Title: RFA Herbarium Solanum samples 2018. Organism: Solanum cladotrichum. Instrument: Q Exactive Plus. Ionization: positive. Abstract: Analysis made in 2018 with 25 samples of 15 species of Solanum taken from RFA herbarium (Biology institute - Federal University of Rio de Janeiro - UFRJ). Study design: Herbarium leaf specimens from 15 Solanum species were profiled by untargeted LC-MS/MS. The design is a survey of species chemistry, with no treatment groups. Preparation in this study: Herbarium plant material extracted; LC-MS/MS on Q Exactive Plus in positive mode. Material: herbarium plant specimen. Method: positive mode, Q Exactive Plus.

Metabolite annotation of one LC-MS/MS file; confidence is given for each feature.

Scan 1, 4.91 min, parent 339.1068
69.0340 | 2
127.0387 | 3
145.0279 | 4
147.0438 | 26 = C9H7O2+
177.0542 | 100 = C10H9O3+
195.0646 | 3
207.0649 | 8 = C11H11O4+
311.0891 | 2
321.0965 | 11 = C16H17O7+ (H2O lost)
339.1092 | 27 = C16H19O8+ (precursor)
Annotation: Ion formula C16H19O8+; adduct and structure open.

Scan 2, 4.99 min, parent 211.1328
93.0700 | 6 = C7H9+
95.0493 | 27 = C6H7O+
99.0442 | 100 = C5H7O2+
109.0648 | 26 = C7H9O+
133.1010 | 8 = C10H13+ (C2H6O3 lost)
135.0802 | 14 = C9H11O+ (C3H8O2 lost)
151.1114 | 20 = C10H15O+ (C2H4O2 lost)
153.0907 | 21 = C9H13O2+ (C3H6O lost)
169.1219 | 57 = C10H17O2+ (C2H2O lost)
211.1310 | 9 = C12H19O3+ (precursor)
Annotation: Ion formula C12H19O3+; adduct and structure open.

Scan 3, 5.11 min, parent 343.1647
96.9993 | 2
116.0704 | 2
177.0542 | 31 = C10H9O3+
181.0492 | 3 = C9H9O4+
206.0811 | 5 = C11H12NO3+
248.1274 | 73 = C14H18NO3+ (C5H5NO lost)
343.1645 | 100 = C19H23N2O4+ (precursor)
Annotation: Ion C19H23N2O4+, likely [M+H]+ of C19H22N2O4; structure open.

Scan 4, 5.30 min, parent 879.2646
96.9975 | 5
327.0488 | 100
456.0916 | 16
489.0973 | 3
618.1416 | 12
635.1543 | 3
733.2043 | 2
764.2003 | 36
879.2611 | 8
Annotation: No annotation.

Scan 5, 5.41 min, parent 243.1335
84.0447 | 50 = C4H6NO+
86.0967 | 68 = C5H12N+
129.0658 | 7 = C5H9N2O2+
132.1017 | 100 = C6H14NO2+
141.0654 | 6 = C6H9N2O2+
187.1225 | 10
197.1281 | 94 = C10H17N2O2+ (CH2O2 lost)
215.1174 | 15
225.1241 | 4
243.1339 | 33 = C11H19N2O4+ (precursor)
Annotation: Ion C11H19N2O4+, likely [M+H]+ of C11H18N2O4; structure open.
Possible structures for C11H18N2O4 [M+H]+ (probability): 0.05 3-(5-butan-2-yl-3,6-dioxopiperazin-2-yl)propanoic acid, CCC(C)C1NC(=O)C(CCC(=O)O)NC1=O | 0.05 PyroglutamylIsoleucine, CCC(C)C(NC(=O)C1CCC(=O)N1)C(=O)O | 0.05 Pyroglutamylleucine, CC(C)CC(NC(=O)C1CCC(=O)N1)C(=O)O | 0.85 not listed

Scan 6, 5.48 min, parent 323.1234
84.0448 | 4 = C4H6NO+
114.0549 | 13 = C5H8NO2+
142.0495 | 100 = C6H8NO3+
166.0851 | 4 = C9H12NO2+
170.0442 | 32 = C7H8NO4+
305.1104 | 4
323.1211 | 38 = C15H19N2O6+ (precursor)
Annotation: Ion C15H19N2O6+, likely [M+H]+ of C15H18N2O6; structure open.

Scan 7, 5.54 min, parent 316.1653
70.0656 | 93 = C4H8N+
130.0651 | 3
136.0615 | 23
181.0854 | 14 = C10H13O3+
188.0699 | 8 = C11H10NO2+
201.1017 | 11 = C12H13N2O+
205.0966 | 6 = C11H13N2O2+
229.0972 | 4 = C13H13N2O2+ (C4H9NO lost)
247.1068 | 8 = C13H15N2O3+ (C4H7N lost)
316.1645 | 100 = C17H22N3O3+ (precursor)
Annotation: Ion C17H22N3O3+, likely [M+H]+ of C17H21N3O3; structure open.
Possible structures for C17H21N3O3 [M+H]+ (probability): 0.20 O=C(CC1CCCN1)NC(Cc1c[nH]c2ccccc12)C(=O)O (in silico) | 0.80 not listed

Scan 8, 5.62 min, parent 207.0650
91.0544 | 3 = C7H7+ benzyl/tropylium
115.9641 | 4
119.0490 | 27 = C8H7O+ (C3H4O3 lost)
147.0437 | 36 = C9H7O2+ coumaroyl acylium
149.0959 | 13
165.1267 | 3
175.0386 | 100 = C10H7O3+ (CH4O lost)
179.0697 | 2 = C10H11O3+ (CO lost)
189.1267 | 4
207.0647 | 56 = C11H11O4+ (precursor)
Annotation: Level 2: Sinapic acid | C11H12O5 | [M+H-H2O]+ | COc1cc(C=CC(=O)O)cc(OC)c1O

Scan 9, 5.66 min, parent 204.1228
68.0656 | 4
81.0701 | 5 = C6H9+
86.0966 | 4
95.0857 | 3
123.0803 | 44 = C8H11O+ (CH7NO3 lost)
141.0907 | 30 = C8H13O2+ (CH5NO2 lost)
151.0750 | 17 = C9H11O2+ (2 H2O + NH3 lost)
158.1171 | 10 = C8H16NO2+ (CH2O2 lost)
169.0854 | 31 = C9H13O3+ (H2O + NH3 lost)
187.0960 | 100 = C9H15O4+ (NH3 lost)
Annotation: Ion formula C9H18NO4+; adduct and structure open.

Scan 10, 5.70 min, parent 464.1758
73.0288 | 42 = C3H5O2+
85.0286 | 23 = C4H5O2+
97.0286 | 30 = C5H5O2+
115.0389 | 53 = C5H7O3+
127.0389 | 13 = C6H7O3+
133.0495 | 14 = C5H9O4+
145.0493 | 15 = C6H9O4+
153.0542 | 100 = C8H9O3+
177.0540 | 11
295.1011 | 17 = C11H19O9+
Annotation: [M+NH4]+, C19H26O12, C1(Oc2ccccc2C(=O)OC)OC(COC2OCC(O)C(O)C2O)C(O)C(O)C1O, Gaultherin [level 2] No standard was run, so an isomer is possible.

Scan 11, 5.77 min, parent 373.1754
70.0656 | 11 = C4H8N+
114.0548 | 22 = C5H8NO2+
116.0705 | 100 = C5H10NO2+
128.0703 | 6 = C6H10NO2+
214.1221 | 6 = C14H16NO+
240.1013 | 21 = C15H14NO2+
242.1167 | 6 = C15H16NO2+
258.1121 | 6 = C15H16NO3+
355.1642 | 46 = C20H23N2O4+ (H2O lost)
373.1749 | 79 = C20H25N2O5+ (precursor)
Annotation: Ion C20H25N2O5+, likely [M+H]+ of C20H24N2O5; structure open.
Possible structures for C20H24N2O5 [M+H]+ (probability): 0.14 O=Cc1ccc(NC(C=CC=CCO)CC(=O)N2CCCC2C(=O)O)cc1 (in silico) | 0.86 not listed

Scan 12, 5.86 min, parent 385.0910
137.0230 | 12 = C7H5O3+
153.0541 | 12 = C8H9O3+
203.0333 | 14 = C11H7O4+
231.0282 | 100 = C12H7O5+
279.0644 | 10 = C17H11O4+
307.0593 | 9 = C18H11O5+ (C2H6O3 lost)
339.0853 | 26 = C19H15O6+ (CH2O2 lost)
357.0958 | 7 = C19H17O7+ (CO lost)
367.0796 | 25 = C20H15O7+ (H2O lost)
385.0906 | 72 = C20H17O8+ (precursor)
Annotation: Ion formula C20H17O8+; adduct and structure open.

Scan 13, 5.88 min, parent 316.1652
70.0656 | 100 = C4H8N+
130.0649 | 3
159.0910 | 2
188.0702 | 6 = C11H10NO2+
201.1016 | 11 = C12H13N2O+
205.0968 | 7 = C11H13N2O2+
229.0962 | 3
247.1074 | 8 = C13H15N2O3+ (C4H7N lost)
316.1648 | 93 = C17H22N3O3+ (precursor)
Annotation: Ion C17H22N3O3+, likely [M+H]+ of C17H21N3O3; structure open.
Possible structures for C17H21N3O3 [M+H]+ (probability): 0.20 O=C(CC1CCCN1)NC(Cc1c[nH]c2ccccc12)C(=O)O (in silico) | 0.80 not listed

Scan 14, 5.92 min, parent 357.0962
207.0800 | 12 = C15H11O+
235.0748 | 33 = C16H11O2+
253.0849 | 42 = C16H13O3+
279.0642 | 25 = C17H11O4+ (C2H6O3 lost)
281.0801 | 79 = C17H13O4+ (C2H4O3 lost)
307.0591 | 46 = C18H11O5+ (CH6O2 lost)
313.1062 | 65 = C18H17O5+ (CO2 lost)
325.0696 | 28 = C18H13O6+ (CH4O lost)
339.0851 | 79 = C19H15O6+ (H2O lost)
357.0962 | 100 = C19H17O7+ (precursor)
Annotation: Ion formula C19H17O7+; adduct and structure open.

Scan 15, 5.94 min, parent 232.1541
62.0606 | 15 = C2H8NO+
68.0711 | 3
125.0960 | 3
196.1328 | 21 = C11H18NO2+ (2 H2O lost)
214.1432 | 100 = C11H20NO3+ (H2O lost)
215.1273 | 3
232.1516 | 6 = C11H22NO4+ (precursor)
Annotation: Ion formula C11H22NO4+; adduct and structure open.

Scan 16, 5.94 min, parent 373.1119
96.9987 | 3
105.0336 | 100 = C7H5O+
141.0176 | 16 = C6H5O4+
159.0282 | 3 = C6H7O5+
177.0538 | 6 = C10H9O3+
179.0698 | 78 = C10H11O3+
197.0806 | 73 = C10H13O4+
201.0549 | 7 = C12H9O3+
248.1280 | 3
355.1161 | 3
Annotation: [M+H]+ of C16H20O10. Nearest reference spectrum 6-(3-benzoyloxy-2-hydroxypropoxy)-3,4,5-trihydroxyoxane-2-carboxylic acid, O=C(OCC(O)COC1OC(C(=O)O)C(O)C(O)C1O)c1ccccc1; the fit is partial, so an isomer is as likely.

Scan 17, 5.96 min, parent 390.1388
85.0285 | 2
105.0336 | 54 = C7H5O+
141.0181 | 8 = C6H5O4+
159.0283 | 2
179.0698 | 48 = C10H11O3+
197.0804 | 100 = C10H13O4+
355.1009 | 3
Annotation: Ion C16H24NO10+, likely [M+NH4]+ of C16H20O10; structure open. Class: Organooxygen compounds.
Possible structures for C16H20O10 [M+NH4]+ (probability): 0.30 O=C(OCC(O)COC1OC(C(=O)O)C(O)C(O)C1O)c1ccccc1 | 0.09 O=C(OCC(CO)OC1OC(C(=O)O)C(O)C(O)C1O)c1ccccc1 (in silico) | 0.61 not listed

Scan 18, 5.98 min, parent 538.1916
124.0756 | 6 = C7H10NO+
134.0592 | 5 = C8H8NO+
152.0702 | 19 = C8H10NO2+
170.0808 | 25 = C8H12NO3+
175.0385 | 8 = C10H7O3+
207.0648 | 45 = C11H11O4+
264.8729 | 5
332.1327 | 6 = C14H22NO8+
520.1806 | 11 = C25H30NO11+ (H2O lost)
538.1888 | 100 = C25H32NO12+ (precursor)
Annotation: Ion C25H32NO12+, likely [M+H]+ of C25H31NO12; structure open.
Possible structures for C25H31NO12 [M+H]+ (probability): 0.19 COc1cc(C=CC(=O)OCC2OC(OCc3cnc(C)c(O)c3CO)C(O)C(O)C2O)cc(OC)c1O (in silico) | 0.81 not listed

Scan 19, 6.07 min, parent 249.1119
131.0854 | 2 = C10H11+
159.0799 | 9 = C11H11O+ (C3H6O3 lost)
161.0960 | 2 = C11H13O+ (C3H4O3 lost)
173.0594 | 2 = C11H9O2+ (C3H8O2 lost)
187.0748 | 10 = C12H11O2+ (C2H6O2 lost)
189.0907 | 6 = C12H13O2+ (C2H4O2 lost)
204.0779 | 3 = C12H12O3+•
221.1162 | 3 = C13H17O3+ (CO lost)
231.1006 | 4 = C14H15O3+ (H2O lost)
249.1115 | 100 = C14H17O4+ (precursor)
Annotation: Ion formula C14H17O4+; adduct and structure open.

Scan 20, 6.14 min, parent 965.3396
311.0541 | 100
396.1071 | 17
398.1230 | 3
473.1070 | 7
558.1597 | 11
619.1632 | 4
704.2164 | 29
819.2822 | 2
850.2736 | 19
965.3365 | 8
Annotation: Not annotated.

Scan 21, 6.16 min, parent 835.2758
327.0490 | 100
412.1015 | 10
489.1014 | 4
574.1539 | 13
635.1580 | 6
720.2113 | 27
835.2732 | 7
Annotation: Unknown.

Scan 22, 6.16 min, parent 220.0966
70.0655 | 2
86.0603 | 3
98.0602 | 100 = C5H8NO+
126.0548 | 23 = C6H8NO2+ (C6H6O lost)
220.0962 | 42 = C12H14NO3+ (precursor)
Annotation: Ion formula C12H14NO3+; adduct and structure open.

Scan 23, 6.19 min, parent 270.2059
73.0289 | 5 = C3H5O2+
87.0443 | 10 = C4H7O2+
101.0599 | 4 = C5H9O2+
107.0856 | 3
113.0597 | 19 = C6H9O2+
121.1012 | 7 = C9H13+
149.0960 | 4
193.1219 | 60 = C12H17O2+ (C3H11NO lost)
211.1323 | 89 = C12H19O3+ (C3H9N lost)
270.2056 | 100 = C15H28NO3+ (precursor)
Annotation: Ion formula C15H28NO3+; adduct and structure open.

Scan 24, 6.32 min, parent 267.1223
159.0804 | 4
187.0752 | 7 = C12H11O2+ (C2H8O3 lost)
189.0903 | 3
219.1014 | 5 = C13H15O3+ (CH4O2 lost)
221.1646 | 8
224.1274 | 12
237.1104 | 4
249.1115 | 100 = C14H17O4+ (H2O lost)
Annotation: Ion C14H19O5+, likely [M+H]+ of C14H18O5; structure open.

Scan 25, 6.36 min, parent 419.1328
99.0077 | 10 = C4H3O3+
151.0752 | 11 = C9H11O2+
243.1002 | 10 = C15H15O3+
271.0960 | 20 = C16H15O4+
288.0985 | 32 = C16H16O5+•
302.1140 | 14 = C17H18O5+•
303.1218 | 100 = C17H19O5+
323.0906 | 15 = C19H15O5+ (C2H8O4 lost)
355.1166 | 29 = C20H19O6+ (CH2O2 + H2O lost)
383.1109 | 20 = C21H19O7+ (2 H2O lost)
Annotation: Ion C21H23O9+, likely [M+H]+ of C21H22O9; structure open.

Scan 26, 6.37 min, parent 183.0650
72.9375 | 21
95.0493 | 28 = C6H7O+ (C3H4O3 lost)
113.9637 | 44
123.0439 | 100 = C7H7O2+ (C2H4O2 lost)
131.9740 | 26
140.0464 | 17 = C7H8O3+•
141.9583 | 30
155.0699 | 55 = C8H11O3+ (CO lost)
159.9687 | 39
183.0648 | 21 = C9H11O4+ (precursor)
Annotation: Ion formula C9H11O4+; adduct and structure open.

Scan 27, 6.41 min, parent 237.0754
55.0184 | 4 = C3H3O+
159.0800 | 2 = C11H11O+ (CH2O4 lost)
177.0541 | 5 = C10H9O3+ (C2H4O2 lost)
181.0491 | 13 = C9H9O4+ (C3H4O lost)
187.0753 | 3
191.0697 | 4 = C11H11O3+ (CH2O2 lost)
205.0491 | 5 = C11H9O4+ (CH4O lost)
209.0803 | 22 = C11H13O4+ (CO lost)
219.1008 | 5
237.0751 | 100 = C12H13O5+ (precursor)
Annotation: Ion formula C12H13O5+; adduct and structure open.

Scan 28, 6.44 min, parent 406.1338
99.0439 | 2
121.0283 | 100 = C7H5O2+
139.0386 | 10 = C7H7O3+
141.0179 | 10 = C6H5O4+
159.0283 | 2
195.0641 | 5 = C10H11O4+
209.1531 | 28 = C13H21O2+
213.0752 | 91 = C10H13O5+
Annotation: Ion C16H24NO11+, likely [M+NH4]+ of C16H20O11; structure open.

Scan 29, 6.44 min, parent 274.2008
121.0647 | 13 = C8H9O+
137.0230 | 15
138.0910 | 9 = C8H12NO+
215.1273 | 90 = C11H19O4+ (C3H9N lost)
274.2006 | 100 = C14H28NO4+ (precursor)
Annotation: The ion is best explained as C14H28NO4+.

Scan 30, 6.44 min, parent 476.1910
85.0287 | 2
121.0647 | 5 = C8H9O+
147.0437 | 41 = C9H7O2+
177.0542 | 43 = C10H9O3+
314.1377 | 100 = C18H20NO4+
Annotation: Ion C24H30NO9+, likely [M+H]+ of C24H29NO9; structure open.
Possible structures for C24H29NO9 [M+H]+ (probability): 0.48 COc1cc(C=CC(=O)NCCc2ccc(O)cc2)ccc1OC1OC(CO)C(O)C(O)C1O | 0.09 N-feruloyl tyramine-4-O-glucoside, COc1cc(C=CC(=O)NCCc2ccc(OC3OC(CO)C(O)C(O)C3O)cc2)ccc1O | 0.43 not listed

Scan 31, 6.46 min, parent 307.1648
114.0913 | 2 = C6H12NO+
131.1177 | 21 = C6H15N2O+
145.0281 | 4 = C9H5O2+
157.0966 | 4 = C7H13N2O2+
177.0542 | 100 = C10H9O3+ feruloyl acylium
307.1649 | 33 = C16H23N2O4+ (precursor)
Annotation: [M+H]+, C16H22N2O4, COc1cc(C=CC(=O)NCCCCNC(C)=O)ccc1O, N-(4-acetamidobutyl)-3-(4-hydroxy-3-methoxyphenyl)prop-2-enamide [level 2]

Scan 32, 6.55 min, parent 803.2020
69.0339 | 4
127.0388 | 6 = C6H7O3+
145.0282 | 3
177.0542 | 100 = C10H9O3+
303.0490 | 36 = C15H11O7+
321.0957 | 14 = C16H17O7+
339.1068 | 68 = C16H19O8+
Annotation: Ion formula C37H39O20+; adduct and structure open.

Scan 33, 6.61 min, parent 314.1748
121.0646 | 16 = C8H9O+
131.0489 | 97 = C9H7O+
151.0385 | 3
152.0420 | 2
152.1067 | 60 = C9H14NO+
163.0750 | 100 = C10H11O2+
177.0549 | 5 = C10H9O3+
Annotation: Ion formula C19H24NO3+; adduct and structure open.

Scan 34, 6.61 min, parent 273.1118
121.0647 | 7 = C8H9O+
137.0594 | 6 = C8H9O2+
149.0594 | 65 = C9H9O2+
151.0750 | 29 = C9H11O2+
181.0644 | 20 = C13H9O+ (C3H8O3 lost)
195.0798 | 8 = C14H11O+ (C2H6O3 lost)
209.0593 | 13 = C14H9O2+ (C2H8O2 lost)
213.0905 | 48 = C14H13O2+ (C2H4O2 lost)
241.0852 | 75 = C15H13O3+ (CH4O lost)
273.1110 | 100 = C16H17O4+ (precursor)
Annotation: Level 3: related to the [M+H]+ ion of Rhapontigenin, COc1ccc(C=Cc2cc(O)cc(O)c2)cc1O, with +CH2 (+14.0157 Da). Formula C16H16O4, [M+H]+. Probably one more CH2 (methylated form or homolog); the site is not known. The scaffold is a hypothesis.

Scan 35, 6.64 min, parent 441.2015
70.0656 | 17 = C4H8N+
116.0705 | 100 = C5H10NO2+
131.0489 | 3
150.0911 | 4
177.0543 | 13 = C10H9O3+
265.1539 | 8 = C14H21N2O3+
309.1113 | 10 = C19H17O4+
326.1372 | 9 = C19H20NO4+
395.1977 | 5
441.2024 | 96 = C24H29N2O6+ (precursor)
Annotation: Tentative composition C24H29N2O6+.

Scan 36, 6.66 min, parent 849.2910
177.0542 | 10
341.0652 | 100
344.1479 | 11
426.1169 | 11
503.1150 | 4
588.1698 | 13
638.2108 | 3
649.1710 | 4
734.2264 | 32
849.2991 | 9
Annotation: No annotation.

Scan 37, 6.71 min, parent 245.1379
57.0340 | 5 = C3H5O+
83.0858 | 8 = C6H11+
97.1014 | 30 = C7H13+
107.0856 | 8 = C8H11+
125.0959 | 60 = C8H13O+
135.0803 | 6 = C9H11O+
171.1012 | 10 = C9H15O3+ (C3H6O2 lost)
189.1117 | 79 = C9H17O4+ (C3H4O lost)
227.1274 | 21
245.1377 | 100 = C12H21O5+ (precursor)
Annotation: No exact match. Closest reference: Diethyl 2-methyl-3-oxosuccinate, CCOC(=O)C(=O)C(C)C(=O)OCC ([M+H]+ 203.0914), shifted by +42.0470 (+C3H6). Formula C12H20O5, [M+H]+. Treat the relationship as a lead only.

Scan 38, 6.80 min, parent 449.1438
147.0439 | 21 = C9H7O2+
193.0488 | 15 = C10H9O4+
225.0752 | 29 = C11H13O5+
301.1057 | 23 = C17H17O5+
318.1089 | 42 = C17H18O6+•
333.1322 | 100 = C18H21O6+
353.1004 | 29 = C20H17O6+ (C2H8O4 lost)
385.1274 | 27 = C21H21O7+ (CH2O2 + H2O lost)
413.1220 | 37 = C22H21O8+ (2 H2O lost)
431.1324 | 15 = C22H23O9+ (H2O lost)
Annotation: Ion C22H25O10+, likely [M+H]+ of C22H24O10; structure open.
Possible structures for C22H24O10 [M+H]+ (probability): 0.14 COc1cc(C2C(C(=O)O)C(C(=O)O)C2c2cc(OC)c(O)c(OC)c2)cc(OC)c1O (in silico) | 0.86 not listed
